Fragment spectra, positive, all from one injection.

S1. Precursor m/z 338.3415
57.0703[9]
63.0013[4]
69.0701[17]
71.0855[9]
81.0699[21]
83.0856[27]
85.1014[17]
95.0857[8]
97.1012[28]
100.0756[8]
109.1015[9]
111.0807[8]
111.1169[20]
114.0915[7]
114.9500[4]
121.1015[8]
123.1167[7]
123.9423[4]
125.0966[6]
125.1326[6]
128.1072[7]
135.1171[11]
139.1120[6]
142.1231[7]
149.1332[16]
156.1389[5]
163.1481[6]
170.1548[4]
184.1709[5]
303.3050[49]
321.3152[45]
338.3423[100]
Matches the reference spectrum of FA 22:1 amide: C22H43NO, ion [M+H]+. Class: fatty acid amide.
Fragment ions: 57.0703: C4H9+; 69.0701: C5H9+; 71.0855: C5H11+; 81.0699: C6H9+; 83.0856: C6H11+; 85.1014: C6H13+; 95.0857: C7H11+; 97.1012: C7H13+; 100.0756: C5H10NO+; 109.1015: C8H13+; 111.0807: C7H11O+; 111.1169: C8H15+; 114.0915: C6H12NO+; 121.1015: C9H13+; 123.1167: C9H15+; 125.0966: C8H13O+; 125.1326: C9H17+; 128.1072: C7H14NO+; 135.1171: C10H15+; 139.1120: C9H15O+; 142.1231: C8H16NO+; 149.1332: C11H17+; 156.1389: C9H18NO+; 163.1481: C12H19+; 170.1548: C10H20NO+; 303.3050: C22H39+; 321.3152: C22H41O+; 338.3423: C22H44NO+ (precursor)

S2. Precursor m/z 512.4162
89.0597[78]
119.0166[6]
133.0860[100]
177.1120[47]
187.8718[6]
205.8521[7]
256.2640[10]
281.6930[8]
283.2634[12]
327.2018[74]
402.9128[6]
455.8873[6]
Likely formula C26H54O8 ([M+NH4]+, ion C26H58NO8+). Likely class: Organooxygen compounds. Estimated probability 0.94.
Fragment ions: 89.0597: C4H9O2+; 133.0860: C6H13O3+; 177.1120: C8H17O4+; 256.2640: C16H34NO+; 327.2018: C14H31O8+
Ranked candidates for C26H54O8 [M+NH4]+: Dodecylheptaglycol, CCCCCCCCCCCCOCCOCCOCCOCCOCCOCCOCCO: 30%; CCCCCCCCCCC(C)OCCOCCOCCOCCOCCOCCOCCO (in silico): 5%; not listed: 65%

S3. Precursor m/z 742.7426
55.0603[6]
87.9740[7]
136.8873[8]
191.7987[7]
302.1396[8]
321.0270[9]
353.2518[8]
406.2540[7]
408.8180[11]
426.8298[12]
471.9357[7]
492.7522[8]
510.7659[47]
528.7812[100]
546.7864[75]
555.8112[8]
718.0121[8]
Unassigned.

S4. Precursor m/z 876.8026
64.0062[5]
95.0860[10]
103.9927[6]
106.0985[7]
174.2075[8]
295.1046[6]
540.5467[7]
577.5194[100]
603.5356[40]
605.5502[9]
triacylglycerol; TG 52:2; C55H102O6; [M+NH4]+.
Fragment ions: 95.0860: C7H11+; 577.5194: C37H69O4+; 603.5356: C39H71O4+; 605.5502: C39H73O4+

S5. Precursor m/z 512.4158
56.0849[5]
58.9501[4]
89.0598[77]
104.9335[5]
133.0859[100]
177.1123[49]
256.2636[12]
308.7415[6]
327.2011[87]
Likely formula C26H54O8 ([M+NH4]+, ion C26H58NO8+). Likely class: Organooxygen compounds. Estimated probability 0.95.
Fragment ions: 89.0598: C4H9O2+; 133.0859: C6H13O3+; 177.1123: C8H17O4+; 256.2636: C16H34NO+; 327.2011: C14H31O8+
Ranked candidates for C26H54O8 [M+NH4]+: Dodecylheptaglycol, CCCCCCCCCCCCOCCOCCOCCOCCOCCOCCOCCO: 30%; CCCCCCCCCCC(C)OCCOCCOCCOCCOCCOCCOCCO (in silico): 5%; not listed: 65%

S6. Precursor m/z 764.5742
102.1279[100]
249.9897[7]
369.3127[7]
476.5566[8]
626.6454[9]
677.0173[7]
Not annotated.

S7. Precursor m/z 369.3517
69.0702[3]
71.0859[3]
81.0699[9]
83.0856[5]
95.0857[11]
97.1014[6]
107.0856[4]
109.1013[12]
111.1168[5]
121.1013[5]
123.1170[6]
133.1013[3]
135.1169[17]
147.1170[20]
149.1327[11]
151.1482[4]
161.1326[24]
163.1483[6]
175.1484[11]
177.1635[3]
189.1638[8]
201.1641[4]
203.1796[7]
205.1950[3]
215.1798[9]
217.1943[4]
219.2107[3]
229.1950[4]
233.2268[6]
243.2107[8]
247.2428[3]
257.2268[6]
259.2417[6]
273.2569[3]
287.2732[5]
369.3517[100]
Ion formula C27H45+; adduct and structure open. Likely class: Steroids and steroid derivatives. Estimated probability 1.00.
Fragment ions: 69.0702: C5H9+; 71.0859: C5H11+; 81.0699: C6H9+; 83.0856: C6H11+; 95.0857: C7H11+; 97.1014: C7H13+; 107.0856: C8H11+; 109.1013: C8H13+; 111.1168: C8H15+; 121.1013: C9H13+; 123.1170: C9H15+; 133.1013: C10H13+; 135.1169: C10H15+; 147.1170: C11H15+; 149.1327: C11H17+; 151.1482: C11H19+; 161.1326: C12H17+; 163.1483: C12H19+; 175.1484: C13H19+; 177.1635: C13H21+; 189.1638: C14H21+; 201.1641: C15H21+; 203.1796: C15H23+; 205.1950: C15H25+; 215.1798: C16H23+; 217.1943: C16H25+; 219.2107: C16H27+; 229.1950: C17H25+; 233.2268: C17H29+; 243.2107: C18H27+; 247.2428: C18H31+; 257.2268: C19H29+; 259.2417: C19H31+; 273.2569: C20H33+; 287.2732: C21H35+; 369.3517: C27H45+ (precursor)

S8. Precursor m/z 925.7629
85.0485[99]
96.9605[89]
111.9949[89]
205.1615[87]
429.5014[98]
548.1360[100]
Unknown.

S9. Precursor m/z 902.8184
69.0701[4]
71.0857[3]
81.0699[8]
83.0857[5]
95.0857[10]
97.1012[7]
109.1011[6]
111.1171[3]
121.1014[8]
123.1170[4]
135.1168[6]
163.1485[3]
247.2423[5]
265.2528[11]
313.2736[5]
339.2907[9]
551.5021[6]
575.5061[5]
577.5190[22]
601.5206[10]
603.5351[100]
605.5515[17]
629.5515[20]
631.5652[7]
Level 3: TG 54:3 | C57H104O6 | [M+NH4]+. Sum composition; the individual chains are not resolved.
Fragment ions: 69.0701: C5H9+; 81.0699: C6H9+; 83.0857: C6H11+; 95.0857: C7H11+; 97.1012: C7H13+; 109.1011: C8H13+; 121.1014: C9H13+; 123.1170: C9H15+; 135.1168: C10H15+; 247.2423: C18H31+; 265.2528: C18H33O+; 313.2736: C19H37O3+; 339.2907: C21H39O3+; 551.5021: C35H67O4+; 575.5061: C37H67O4+; 577.5190: C37H69O4+; 601.5206: C39H69O4+; 603.5351: C39H71O4+; 605.5515: C39H73O4+; 629.5515: C41H73O4+; 631.5652: C41H75O4+

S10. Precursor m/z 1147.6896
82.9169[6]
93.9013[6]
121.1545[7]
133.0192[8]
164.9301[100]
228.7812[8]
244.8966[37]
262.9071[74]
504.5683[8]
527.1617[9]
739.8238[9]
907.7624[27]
Unassigned.

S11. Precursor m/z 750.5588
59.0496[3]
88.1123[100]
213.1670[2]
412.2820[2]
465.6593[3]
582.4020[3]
No confident match or formula.

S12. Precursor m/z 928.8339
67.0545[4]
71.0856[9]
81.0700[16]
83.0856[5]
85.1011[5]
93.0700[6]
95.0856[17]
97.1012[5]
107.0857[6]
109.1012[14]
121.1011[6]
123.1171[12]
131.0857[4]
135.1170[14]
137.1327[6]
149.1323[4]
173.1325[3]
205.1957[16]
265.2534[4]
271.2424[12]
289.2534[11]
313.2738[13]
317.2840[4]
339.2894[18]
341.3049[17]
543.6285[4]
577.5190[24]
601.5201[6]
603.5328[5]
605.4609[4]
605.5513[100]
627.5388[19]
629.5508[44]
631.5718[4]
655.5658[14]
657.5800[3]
[M+NH4]+ of TG 56:4, C59H106O6 (rule-based lipid annotation).
Fragment ions: 71.0856: C5H11+; 81.0700: C6H9+; 83.0856: C6H11+; 85.1011: C6H13+; 93.0700: C7H9+; 95.0856: C7H11+; 97.1012: C7H13+; 107.0857: C8H11+; 109.1012: C8H13+; 121.1011: C9H13+; 123.1171: C9H15+; 135.1170: C10H15+; 137.1327: C10H17+; 149.1323: C11H17+; 205.1957: C15H25+; 271.2424: C20H31+; 289.2534: C20H33O+; 313.2738: C19H37O3+; 317.2840: C22H37O+; 339.2894: C21H39O3+; 341.3049: C21H41O3+; 577.5190: C37H69O4+; 601.5201: C39H69O4+; 603.5328: C39H71O4+; 605.5513: C39H73O4+; 629.5508: C41H73O4+; 655.5658: C43H75O4+

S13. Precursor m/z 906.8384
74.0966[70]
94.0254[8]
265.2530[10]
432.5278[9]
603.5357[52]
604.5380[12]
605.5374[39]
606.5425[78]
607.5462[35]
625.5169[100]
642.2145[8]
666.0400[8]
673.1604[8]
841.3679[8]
Unknown.

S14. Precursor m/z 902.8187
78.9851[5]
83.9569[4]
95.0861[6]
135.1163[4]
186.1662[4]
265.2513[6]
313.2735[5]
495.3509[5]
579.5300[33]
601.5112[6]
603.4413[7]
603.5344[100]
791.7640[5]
[M+NH4]+ of TG 54:3, C57H104O6 (rule-based lipid annotation).
Fragment ions: 95.0861: C7H11+; 135.1163: C10H15+; 313.2735: C19H37O3+; 603.5344: C39H71O4+; 791.7640: C55H99O2+

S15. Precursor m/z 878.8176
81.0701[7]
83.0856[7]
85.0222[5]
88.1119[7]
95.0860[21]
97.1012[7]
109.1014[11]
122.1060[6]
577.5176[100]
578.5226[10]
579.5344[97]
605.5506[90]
Lipid: TG 52:1 (C55H104O6, [M+NH4]+).
Fragment ions: 81.0701: C6H9+; 83.0856: C6H11+; 88.1119: C5H14N+; 95.0860: C7H11+; 97.1012: C7H13+; 109.1014: C8H13+; 577.5176: C37H69O4+; 579.5344: C37H71O4+; 605.5506: C39H73O4+

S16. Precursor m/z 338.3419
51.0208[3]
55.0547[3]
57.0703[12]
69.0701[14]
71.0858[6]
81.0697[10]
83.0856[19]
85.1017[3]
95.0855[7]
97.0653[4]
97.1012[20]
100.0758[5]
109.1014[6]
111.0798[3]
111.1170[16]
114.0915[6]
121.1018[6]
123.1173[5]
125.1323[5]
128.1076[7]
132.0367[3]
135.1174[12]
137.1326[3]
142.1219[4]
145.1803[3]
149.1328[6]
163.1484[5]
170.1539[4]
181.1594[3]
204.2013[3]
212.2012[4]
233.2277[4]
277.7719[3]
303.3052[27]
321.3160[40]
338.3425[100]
Likely formula C22H43NO ([M+H]+, ion C22H44NO+). Likely class: Fatty Acyls. Estimated probability 0.97.
Fragment ions: 55.0547: C4H7+; 57.0703: C4H9+; 69.0701: C5H9+; 71.0858: C5H11+; 81.0697: C6H9+; 83.0856: C6H11+; 85.1017: C6H13+; 95.0855: C7H11+; 97.0653: C6H9O+; 97.1012: C7H13+; 100.0758: C5H10NO+; 109.1014: C8H13+; 111.0798: C7H11O+; 111.1170: C8H15+; 114.0915: C6H12NO+; 121.1018: C9H13+; 123.1173: C9H15+; 125.1323: C9H17+; 128.1076: C7H14NO+; 135.1174: C10H15+; 137.1326: C10H17+; 142.1219: C8H16NO+; 149.1328: C11H17+; 163.1484: C12H19+; 170.1539: C10H20NO+; 181.1594: C12H21O+; 212.2012: C13H26NO+; 303.3052: C22H39+; 321.3160: C22H41O+; 338.3425: C22H44NO+ (precursor)

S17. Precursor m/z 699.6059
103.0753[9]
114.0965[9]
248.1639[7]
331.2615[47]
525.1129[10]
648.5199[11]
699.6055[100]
Unknown.

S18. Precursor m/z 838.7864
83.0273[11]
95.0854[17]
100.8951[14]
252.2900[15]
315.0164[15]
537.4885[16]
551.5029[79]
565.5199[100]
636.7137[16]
triacylglycerol; TG 49:0; C52H100O6; [M+NH4]+.
Fragment ions: 95.0854: C7H11+; 537.4885: C34H65O4+; 551.5029: C35H67O4+; 565.5199: C36H69O4+

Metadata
Source: Homo sapiens
Mass spectrometer: Thermo Q Exactive Orbitrap
Sample: extract: butanol-methanol (1:1); material: LNCaP AI cells; method: positive polarity, reversed-phase C18; strain: LNCaP AI; chromatography: Reversed phase; Acquity CSH C18 (100 x 2.1mm, 1.7um)
Dataset: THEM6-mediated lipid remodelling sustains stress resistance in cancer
